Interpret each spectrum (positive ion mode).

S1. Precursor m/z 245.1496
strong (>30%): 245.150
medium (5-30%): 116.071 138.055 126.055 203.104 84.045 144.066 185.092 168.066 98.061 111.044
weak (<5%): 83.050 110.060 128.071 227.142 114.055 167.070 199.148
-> Ion formula C11H21N2O4+; adduct and structure open. (p = 0.99). Retention 0.9 min.
Peak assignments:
  m/z 83.050 C5H7O+ (C6H14N2O3 lost)
  m/z 84.045 C4H6NO+ (C7H15NO3 lost)
  m/z 98.061 C5H8NO+ (C6H13NO3 lost)
  m/z 110.060 C6H8NO+ (C5H13NO3 lost)
  m/z 111.044 C6H7O2+ (C5H14N2O2 lost)
  m/z 114.055 C5H8NO2+ (C6H13NO2 lost)
  m/z 116.071 C5H10NO2+ (C6H11NO2 lost)
  m/z 126.055 C6H8NO2+ (C5H13NO2 lost)
  m/z 128.071 C6H10NO2+ (C5H11NO2 lost)
  m/z 144.066 C6H10NO3+ (C5H11NO lost)
  m/z 167.070 C9H11O3+ (C2H10N2O lost)
  m/z 168.066 C8H10NO3+ (C3H11NO lost)
  m/z 185.092 C8H13N2O3+ (C3H8O lost)
  m/z 245.150 C11H21N2O4+ precursor

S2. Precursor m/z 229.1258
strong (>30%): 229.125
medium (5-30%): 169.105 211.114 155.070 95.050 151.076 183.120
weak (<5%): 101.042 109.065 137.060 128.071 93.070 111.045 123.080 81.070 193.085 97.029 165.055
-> Ion formula C12H21O2S+; adduct and structure open. (p = 0.99). Retention 1.9 min.
Peak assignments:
  m/z 81.070 C6H9+ (C6H12O2S lost)
  m/z 93.070 C7H9+ (C5H12O2S lost)
  m/z 95.050 C6H7O+ (C6H14OS lost)
  m/z 97.029 C5H5O2+ (C7H16S lost)
  m/z 101.042 C5H9S+ (C7H12O2 lost)
  m/z 109.065 C7H9O+ (C5H12OS lost)
  m/z 111.045 C6H7O2+ (C6H14S lost)
  m/z 123.080 C8H11O+ (C4H10OS lost)
  m/z 137.060 C8H9O2+ (C4H12S lost)
  m/z 151.076 C9H11O2+ (C3H10S lost)
  m/z 169.105 C10H17S+ (C2H4O2 lost)
  m/z 183.120 C11H19S+ (CH2O2 lost)
  m/z 229.125 C12H21O2S+ precursor

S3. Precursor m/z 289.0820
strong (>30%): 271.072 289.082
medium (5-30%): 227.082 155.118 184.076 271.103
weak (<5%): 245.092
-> The ion is best explained as C14H13N2O5+. Retention 2.6 min.
Peak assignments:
  m/z 184.076 C12H10NO+ (C2H3NO4 lost)
  m/z 227.082 C13H11N2O2+ (CH2O3 lost)
  m/z 245.092 C13H13N2O3+ (CO2 lost)
  m/z 271.072 C14H11N2O4+ (H2O lost)
  m/z 289.082 C14H13N2O5+ precursor

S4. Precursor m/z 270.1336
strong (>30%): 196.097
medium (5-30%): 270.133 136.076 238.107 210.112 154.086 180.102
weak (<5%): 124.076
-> Ion formula C13H20NO5+; adduct and structure open. (p = 1.00). Retention 5.3 min.
Peak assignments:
  m/z 124.076 C7H10NO+ (C6H10O4 lost)
  m/z 136.076 C8H10NO+ (C5H10O4 lost)
  m/z 154.086 C8H12NO2+ (C5H8O3 lost)
  m/z 180.102 C10H14NO2+ (C3H6O3 lost)
  m/z 196.097 C10H14NO3+ (C3H6O2 lost)
  m/z 210.112 C11H16NO3+ (C2H4O2 lost)
  m/z 238.107 C12H16NO4+ (CH4O lost)
  m/z 270.133 C13H20NO5+ precursor

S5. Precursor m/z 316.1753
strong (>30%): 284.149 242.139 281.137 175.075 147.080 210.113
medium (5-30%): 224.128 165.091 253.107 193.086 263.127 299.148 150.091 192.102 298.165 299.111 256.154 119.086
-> Ion formula C15H26NO6+; adduct and structure open. (p = 0.94). Retention 5.5 min.
Peak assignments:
  m/z 119.086 C9H11+ (C6H15NO6 lost)
  m/z 147.080 C10H11O+ (C5H15NO5 lost)
  m/z 150.091 C9H12NO+ (C6H14O5 lost)
  m/z 165.091 C10H13O2+ (C5H13NO4 lost)
  m/z 210.113 C11H16NO3+ (C4H10O3 lost)
  m/z 224.128 C12H18NO3+ (C3H8O3 lost)
  m/z 242.139 C12H20NO4+ (C3H6O2 lost)
  m/z 253.107 C13H17O5+ (C2H9NO lost)
  m/z 256.154 C13H22NO4+ (C2H4O2 lost)
  m/z 284.149 C14H22NO5+ (CH4O lost)
  m/z 298.165 C15H24NO5+ (H2O lost)

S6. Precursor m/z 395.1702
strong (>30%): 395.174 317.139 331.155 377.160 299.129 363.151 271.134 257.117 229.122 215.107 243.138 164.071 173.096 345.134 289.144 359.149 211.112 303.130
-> Unassigned. Retention 6.0 min.

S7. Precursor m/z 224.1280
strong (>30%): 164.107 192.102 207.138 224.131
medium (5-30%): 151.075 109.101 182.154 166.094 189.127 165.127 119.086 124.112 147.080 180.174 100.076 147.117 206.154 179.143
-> Ion formula C12H18NO3+; adduct and structure open. (p = 1.00). Retention 7.1 min.
Peak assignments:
  m/z 100.076 C5H10NO+ (C7H8O2 lost)
  m/z 109.101 C8H13+ (C4H5NO3 lost)
  m/z 119.086 C9H11+ (C3H7NO3 lost)
  m/z 124.112 C8H14N+ (C4H4O3 lost)
  m/z 147.080 C10H11O+ (C2H7NO2 lost)
  m/z 147.117 C11H15+ (CH3NO3 lost)
  m/z 151.075 C9H11O2+ (C3H7NO lost)
  m/z 164.107 C10H14NO+ (C2H4O2 lost)
  m/z 165.127 C11H17O+ (CHNO2 lost)
  m/z 192.102 C11H14NO2+ (CH4O lost)
  m/z 224.131 C12H18NO3+ precursor

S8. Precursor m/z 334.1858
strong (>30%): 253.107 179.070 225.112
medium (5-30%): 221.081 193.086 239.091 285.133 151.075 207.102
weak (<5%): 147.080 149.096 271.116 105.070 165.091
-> Ion C15H28NO7+, likely [M+NH4]+ of C15H24O7; structure open. (p = 0.97). Retention 7.2 min.
Peak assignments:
  m/z 105.070 C8H9+
  m/z 147.080 C10H11O+ (C5H17NO6 lost)
  m/z 149.096 C10H13O+ (C5H15NO6 lost)
  m/z 151.075 C9H11O2+ (C6H17NO5 lost)
  m/z 165.091 C10H13O2+ (C5H15NO5 lost)
  m/z 179.070 C10H11O3+ (C5H17NO4 lost)
  m/z 207.102 C12H15O3+ (C3H13NO4 lost)
  m/z 221.081 C12H13O4+ (C3H15NO3 lost)
  m/z 225.112 C12H17O4+ (C3H11NO3 lost)
  m/z 239.091 C12H15O5+ (C3H13NO2 lost)
  m/z 253.107 C13H17O5+ (C2H11NO2 lost)
  m/z 285.133 C14H21O6+ (CH7NO lost)

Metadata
Source given for the study: environmental samples
Instrument: Q Exactive
Study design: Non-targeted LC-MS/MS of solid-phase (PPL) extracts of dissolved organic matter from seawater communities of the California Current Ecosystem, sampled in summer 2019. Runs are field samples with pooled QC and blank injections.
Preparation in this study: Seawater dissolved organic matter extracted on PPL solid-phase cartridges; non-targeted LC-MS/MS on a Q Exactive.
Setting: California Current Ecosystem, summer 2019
Extract: PPL solid-phase extraction
Material: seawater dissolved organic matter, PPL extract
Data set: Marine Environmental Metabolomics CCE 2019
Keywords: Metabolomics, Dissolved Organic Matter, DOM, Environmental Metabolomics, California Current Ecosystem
